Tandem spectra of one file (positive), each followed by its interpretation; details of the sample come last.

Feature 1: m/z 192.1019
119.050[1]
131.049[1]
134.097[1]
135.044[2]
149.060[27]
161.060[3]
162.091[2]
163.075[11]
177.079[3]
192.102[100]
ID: Ion formula C11H14NO2+; adduct and structure open. Class: Tetrahydroisoquinolines. Estimated probability 1.00.
Assigned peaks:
119.050 C8H7O+ loss of C3H7NO
131.049 C9H7O+ loss of C2H7NO
134.097 C9H12N+ loss of C2H2O2
135.044 C8H7O2+ loss of C3H7N
149.060 C9H9O2+ loss of C2H5N
161.060 C10H9O2+ loss of CH5N
162.091 C10H12NO+ loss of CH2O
163.075 C10H11O2+ loss of CH3N
177.079 C10H11NO2+•
192.102 precursor

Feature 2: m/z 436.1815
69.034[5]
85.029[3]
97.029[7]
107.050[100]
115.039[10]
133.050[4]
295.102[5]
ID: C18H30NO11+; most likely C18H26O11 as [M+NH4]+. No structure assigned. Estimated probability 0.99.
Assigned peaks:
69.034 C4H5O+
97.029 C5H5O2+
107.050 C7H7O+
115.039 C5H7O3+
295.102 C11H19O9+ loss of C7H11NO2
Candidates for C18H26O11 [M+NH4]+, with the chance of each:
OCc1ccccc1OC1OC(COC2OCC(O)(CO)C2O)C(O)C(O)C1O: 7%
OCc1ccc(OC2OC(COC3OCC(O)(CO)C3O)C(O)C(O)C2O)cc1: 7%
OCC1(O)COC(OCC2OC(OCc3ccc(O)cc3)C(O)C(O)C2O)C1O: 6%
OCC1OC(OCc2ccc(O)cc2)C(O)C(O)C1(O)C1OCC(O)(CO)C1O: 4%
other: 76%

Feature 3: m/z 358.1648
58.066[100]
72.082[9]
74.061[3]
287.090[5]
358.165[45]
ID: Ion formula C20H24NO5+; adduct and structure open. Estimated probability 0.97.
Assigned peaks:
58.066 C3H8N+
72.082 C4H10N+
358.165 precursor

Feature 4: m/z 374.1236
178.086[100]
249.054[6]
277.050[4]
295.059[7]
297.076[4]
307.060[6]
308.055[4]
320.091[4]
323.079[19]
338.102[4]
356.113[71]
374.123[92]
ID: Best ion formula, uncertain: C19H20NO7+. Estimated probability 0.84.
Assigned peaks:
178.086 C10H12NO2+ loss of C9H8O5
249.054 C16H9O3+ loss of C3H11NO4
307.060 C18H11O5+ loss of CH9NO2
308.055 C17H10NO5+ loss of C2H10O2
323.079 C18H13NO5+•
356.113 C19H18NO6+ loss of H2O
374.123 precursor

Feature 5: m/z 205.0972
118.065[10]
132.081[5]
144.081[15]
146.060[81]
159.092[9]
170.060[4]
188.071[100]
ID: Putatively Tryptophan (C11H12N2O2, [M+H]+): NC(Cc1c[nH]c2ccccc12)C(=O)O The spectrum does not separate it from O=C(O)CNCc1c[nH]c2ccccc12. Class: Organoheterocyclic compounds > Indoles and derivatives. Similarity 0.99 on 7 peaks.
Assigned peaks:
118.065 C8H8N+ loss of C3H5NO2
132.081 C9H10N+ loss of C2H3NO2
144.081 C10H10N+ loss of CH3NO2
146.060 C9H8NO+ loss of C2H5NO
159.092 C10H11N2+ loss of CH2O2
170.060 C11H8NO+ loss of H2O + NH3
188.071 C11H10NO2+ loss of NH3

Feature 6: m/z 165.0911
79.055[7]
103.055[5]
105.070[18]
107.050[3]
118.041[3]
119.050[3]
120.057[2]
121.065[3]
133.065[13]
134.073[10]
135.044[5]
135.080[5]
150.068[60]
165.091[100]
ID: Ion formula C10H13O2+; adduct and structure open. Estimated probability 1.00.
Assigned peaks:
79.055 C6H7+ loss of C4H6O2
103.055 C8H7+ loss of C2H6O2
105.070 C8H9+ loss of C2H4O2
107.050 C7H7O+ loss of C3H6O
119.050 C8H7O+ loss of C2H6O
121.065 C8H9O+ loss of C2H4O
133.065 C9H9O+ loss of CH4O
134.073 C9H10O+•
135.044 C8H7O2+ loss of C2H6
135.080 C9H11O+ loss of CH2O
150.068 C9H10O2+•
165.091 precursor

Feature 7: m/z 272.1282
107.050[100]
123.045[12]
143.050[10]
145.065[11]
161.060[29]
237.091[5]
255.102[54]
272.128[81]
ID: Putatively Higenamine (C16H17NO3, [M+H]+): Oc1ccc(CC2NCCc3cc(O)c(O)cc32)cc1 Isomers are not excluded. Class: Organoheterocyclic compounds / Isoquinolines and derivatives. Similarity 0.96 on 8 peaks.
Assigned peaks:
107.050 C7H7O+ hydroxybenzyl
123.045 C7H7O2+ loss of C9H11NO
143.050 C10H7O+ loss of C6H11NO2
145.065 C10H9O+ loss of C6H9NO2
161.060 C10H9O2+ loss of C6H9NO
237.091 C16H13O2+ loss of H2O + NH3
255.102 C16H15O3+ loss of NH3
272.128 precursor

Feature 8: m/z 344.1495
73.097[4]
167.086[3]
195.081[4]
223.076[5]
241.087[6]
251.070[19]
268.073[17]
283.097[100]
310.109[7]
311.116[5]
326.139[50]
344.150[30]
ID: C19H22NO5+; most likely C19H21NO5 as [M+H]+. No structure assigned. Estimated probability 0.81.
Assigned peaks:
195.081 C14H11O+ loss of C5H11NO4
223.076 C15H11O2+ loss of C4H11NO3
241.087 C15H13O3+ loss of C4H9NO2
251.070 C16H11O3+ loss of C3H11NO2
268.073 C16H12O4+•
283.097 C17H15O4+ loss of C2H7NO
310.109 C18H16NO4+ loss of CH6O
326.139 C19H20NO4+ loss of H2O
344.150 precursor

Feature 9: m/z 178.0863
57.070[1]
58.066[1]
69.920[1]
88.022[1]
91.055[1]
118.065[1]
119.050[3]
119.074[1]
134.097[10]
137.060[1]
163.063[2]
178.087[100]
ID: Ion formula C10H12NO2+; adduct and structure open. Estimated probability 0.99.
Assigned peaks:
57.070 C4H9+ loss of C6H3NO2
58.066 C3H8N+ loss of C7H4O2
91.055 C7H7+ loss of C3H5NO2
118.065 C8H8N+ loss of C2H4O2
119.050 C8H7O+ loss of C2H5NO
134.097 C9H12N+ loss of CO2
137.060 C8H9O2+ loss of C2H3N
163.063 C9H9NO2+•
178.087 precursor

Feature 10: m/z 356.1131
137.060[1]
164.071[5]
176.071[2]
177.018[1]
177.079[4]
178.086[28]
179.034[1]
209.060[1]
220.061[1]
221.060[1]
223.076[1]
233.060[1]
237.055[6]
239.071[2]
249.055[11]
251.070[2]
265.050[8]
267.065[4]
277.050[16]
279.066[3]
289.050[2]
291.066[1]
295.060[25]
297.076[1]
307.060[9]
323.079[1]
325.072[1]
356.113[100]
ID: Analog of Bicuculline (CN1CCc2cc3c(cc2C1C1OC(=O)c2c1ccc1c2OCO1)OCO3); mass difference -12.0000, -C. Likely C19H17NO6, observed as [M+H]+. The link is tentative. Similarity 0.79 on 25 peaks.
Assigned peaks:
137.060 C8H9O2+
164.071 C9H10NO2+ loss of C10H8O4
176.071 C10H10NO2+ loss of C9H8O4
177.018 C9H5O4+ loss of C10H13NO2
177.079 C10H11NO2+•
178.086 C10H12NO2+ loss of C9H6O4
209.060 C14H9O2+ loss of C5H9NO4
221.060 C15H9O2+ loss of C4H9NO4
223.076 C15H11O2+ loss of C4H7NO4
233.060 C16H9O2+ loss of C3H9NO4
237.055 C15H9O3+ loss of C4H9NO3
239.071 C15H11O3+ loss of C4H7NO3
249.055 C16H9O3+ loss of C3H9NO3
251.070 C16H11O3+ loss of C3H7NO3
265.050 C16H9O4+ loss of C3H9NO2
267.065 C16H11O4+ loss of C3H7NO2
277.050 C17H9O4+ loss of C2H9NO2
279.066 C17H11O4+ loss of C2H7NO2
291.066 C18H11O4+ loss of CH7NO2
295.060 C17H11O5+ loss of C2H7NO
297.076 C17H13O5+ loss of C2H5NO
307.060 C18H11O5+ loss of CH7NO
325.072 C18H13O6+ loss of CH5N
356.113 precursor

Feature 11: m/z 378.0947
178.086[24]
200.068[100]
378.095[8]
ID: C19H17NNaO6+; most likely C19H17NO6 as [M+Na]+. No structure assigned. This ion alone may not settle the call. Estimated probability 0.91.
Assigned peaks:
178.086 C10H12NO2+
200.068 C10H11NNaO2+ loss of C9H6O4
378.095 precursor

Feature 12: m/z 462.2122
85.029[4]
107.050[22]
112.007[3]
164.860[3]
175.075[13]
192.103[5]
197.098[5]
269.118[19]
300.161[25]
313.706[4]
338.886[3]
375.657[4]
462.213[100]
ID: C24H32NO8+; most likely C24H31NO8 as [M+H]+. No structure assigned. Class: Isoquinolines and derivatives. Estimated probability 0.95.
Assigned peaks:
85.029 C4H5O2+
107.050 C7H7O+
175.075 C11H11O2+
192.103 C11H14NO2+
269.118 C17H17O3+ loss of C7H15NO5
300.161 C18H22NO3+ loss of C6H10O5
462.213 precursor

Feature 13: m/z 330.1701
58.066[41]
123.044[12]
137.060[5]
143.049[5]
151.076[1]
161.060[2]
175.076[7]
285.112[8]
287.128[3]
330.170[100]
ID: C19H24NO4+; most likely C19H24NO4 as [M]+. No structure assigned. Estimated probability 0.98.
Assigned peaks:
58.066 C3H8N+
123.044 C7H7O2+
137.060 C8H9O2+ loss of C11H15NO2
143.049 C10H7O+ loss of C9H17NO3
175.076 C11H11O2+ loss of C8H13NO2
285.112 C17H17O4+ loss of C2H7N
287.128 C17H19O4+ loss of C2H5N
330.170 precursor
Candidates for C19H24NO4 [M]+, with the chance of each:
COc1cc2c(cc1O)C(Cc1ccc(O)c(O)c1)[N+](C)(C)CC2: 25%
COc1cc2c(cc1O)CC[N+](C)(C)C2Cc1ccc(O)c(O)c1 (in silico): 9%
other: 66%

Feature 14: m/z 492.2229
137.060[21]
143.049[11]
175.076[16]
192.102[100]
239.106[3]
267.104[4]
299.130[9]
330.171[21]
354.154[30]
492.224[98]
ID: C25H34NO9+; most likely C25H33NO9 as [M+H]+. No structure assigned. Estimated probability 0.99.
Assigned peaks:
137.060 C8H9O2+
143.049 C10H7O+
175.076 C11H11O2+
192.102 C11H14NO2+
330.171 C19H24NO4+ loss of C6H10O5
354.154 C17H24NO7+ loss of C8H10O2
492.224 precursor

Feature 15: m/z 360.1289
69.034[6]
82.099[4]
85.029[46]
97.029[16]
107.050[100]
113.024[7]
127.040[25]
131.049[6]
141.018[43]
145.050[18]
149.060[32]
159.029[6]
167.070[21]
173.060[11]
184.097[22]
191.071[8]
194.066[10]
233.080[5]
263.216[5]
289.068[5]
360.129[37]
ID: Ion formula C15H22NO9+; adduct and structure open. Estimated probability 0.98.
Assigned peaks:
69.034 C4H5O+
85.029 C4H5O2+
97.029 C5H5O2+
107.050 C7H7O+
113.024 C5H5O3+
127.040 C6H7O3+
131.049 C9H7O+
141.018 C6H5O4+
145.050 C6H9O4+
149.060 C9H9O2+
159.029 C6H7O5+
167.070 C9H11O3+ loss of C6H11NO6
173.060 C11H9O2+ loss of C4H13NO7
184.097 C9H14NO3+ loss of C6H8O6
191.071 C11H11O3+ loss of C4H11NO6
194.066 C6H12NO6+ loss of C9H10O3
360.129 precursor

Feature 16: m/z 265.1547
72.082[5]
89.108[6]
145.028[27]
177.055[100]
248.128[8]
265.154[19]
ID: [M+H]+, C14H20N2O3, COc1cc(C=CC(=O)NCCCCN)ccc1O, Feruloylputrescine [level 2] A positional isomer or stereoisomer could give the same spectrum. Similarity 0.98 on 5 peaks.
Assigned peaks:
72.082 C4H10N+ (piece *CCCCN)
89.108 C4H13N2+ (piece *NCCCCN)
145.028 C9H5O2+ loss of C5H16N2O
177.055 C10H9O3+ feruloyl acylium
248.128 C14H18NO3+ loss of NH3
265.154 precursor

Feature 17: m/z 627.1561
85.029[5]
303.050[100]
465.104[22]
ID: [M+H]+ of C27H30O17: Quercetin 3-O-sophoroside, O=c1c(OC2OC(CO)C(O)C(O)C2OC2OC(CO)C(O)C(O)C2O)c(-c2ccc(O)c(O)c2)oc2cc(O)cc(O)c12, or an isomer much like it. Class: Flavonoids. Estimated probability 0.94.
Assigned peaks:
85.029 C4H5O2+
303.050 C15H11O7+
465.104 C21H21O12+ loss of C6H10O5
Candidates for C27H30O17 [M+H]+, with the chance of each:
q-Gal-glu, O=c1c(OC2OC(CO)C(O)C(O)C2O)c(-c2ccc(O)c(O)c2)oc2cc(OC3OC(CO)C(O)C(O)C3O)cc(O)c12: 24%
Quercetin 3-gentiobioside, O=c1c(OC2OC(COC3OC(CO)C(O)C(O)C3O)C(O)C(O)C2O)c(-c2ccc(O)c(O)c2)oc2cc(O)cc(O)c12: 7%
Quercetin 3-O-sophoroside, O=c1c(OC2OC(CO)C(O)C(O)C2OC2OC(CO)C(O)C(O)C2O)c(-c2ccc(O)c(O)c2)oc2cc(O)cc(O)c12: 7%
Quercetin-3,4'-O-di-beta-glucoside, O=c1c(OC2OC(CO)C(O)C(O)C2O)c(-c2ccc(OC3OC(CO)C(O)C(O)C3O)c(O)c2)oc2cc(O)cc(O)c12: 4%
Quercetin 3-beta-laminaribioside, O=c1c(OC2OC(CO)C(O)C(OC3OC(CO)C(O)C(O)C3O)C2O)c(-c2ccc(O)c(O)c2)oc2cc(O)cc(O)c12: 4%
other: 54%

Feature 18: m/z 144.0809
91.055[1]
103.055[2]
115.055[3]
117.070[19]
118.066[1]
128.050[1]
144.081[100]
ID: Ion formula C10H10N+; adduct and structure open. Estimated probability 1.00.
Assigned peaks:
103.055 C8H7+ loss of C2H3N
115.055 C9H7+ loss of CH3N
117.070 C9H9+ loss of HCN
128.050 C9H6N+ loss of CH4
144.081 precursor

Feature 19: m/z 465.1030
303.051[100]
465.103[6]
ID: Ion formula C21H21O12+; adduct and structure open. Estimated probability 1.00.
Assigned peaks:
303.051 C15H11O7+ loss of C6H10O5
465.103 precursor

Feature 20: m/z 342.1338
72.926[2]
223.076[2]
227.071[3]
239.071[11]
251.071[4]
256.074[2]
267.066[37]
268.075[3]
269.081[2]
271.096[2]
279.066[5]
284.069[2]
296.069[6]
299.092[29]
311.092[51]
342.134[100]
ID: Ion formula C19H20NO5+; adduct and structure open. Estimated probability 1.00.
Assigned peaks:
227.071 C14H11O3+ loss of C5H9NO2
239.071 C15H11O3+ loss of C4H9NO2
251.071 C16H11O3+ loss of C3H9NO2
267.066 C16H11O4+ loss of C3H9NO
279.066 C17H11O4+ loss of C2H9NO
296.069 C17H12O5+•
299.092 C17H15O5+ loss of C2H5N
311.092 C18H15O5+ loss of CH5N
342.134 precursor

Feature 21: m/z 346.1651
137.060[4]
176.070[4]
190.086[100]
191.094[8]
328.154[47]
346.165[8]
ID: C19H24NO5+; most likely C19H23NO5 as [M+H]+. No structure assigned. Class: Isoquinolines and derivatives. Estimated probability 0.94.
Assigned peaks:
190.086 C11H12NO2+ loss of C8H12O3
328.154 C19H22NO4+ loss of H2O
346.165 precursor

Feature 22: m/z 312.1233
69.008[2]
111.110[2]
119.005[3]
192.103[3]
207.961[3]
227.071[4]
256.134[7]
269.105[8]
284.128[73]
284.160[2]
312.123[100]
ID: Ion formula C18H18NO4+; adduct and structure open. Estimated probability 0.99.
Assigned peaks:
192.103 C11H14NO2+ loss of C7H4O2
227.071 C14H11O3+ loss of C4H7NO
256.134 C16H18NO2+ loss of C2O2
269.105 C16H15NO3+•
284.128 C17H18NO3+ loss of CO
312.123 precursor
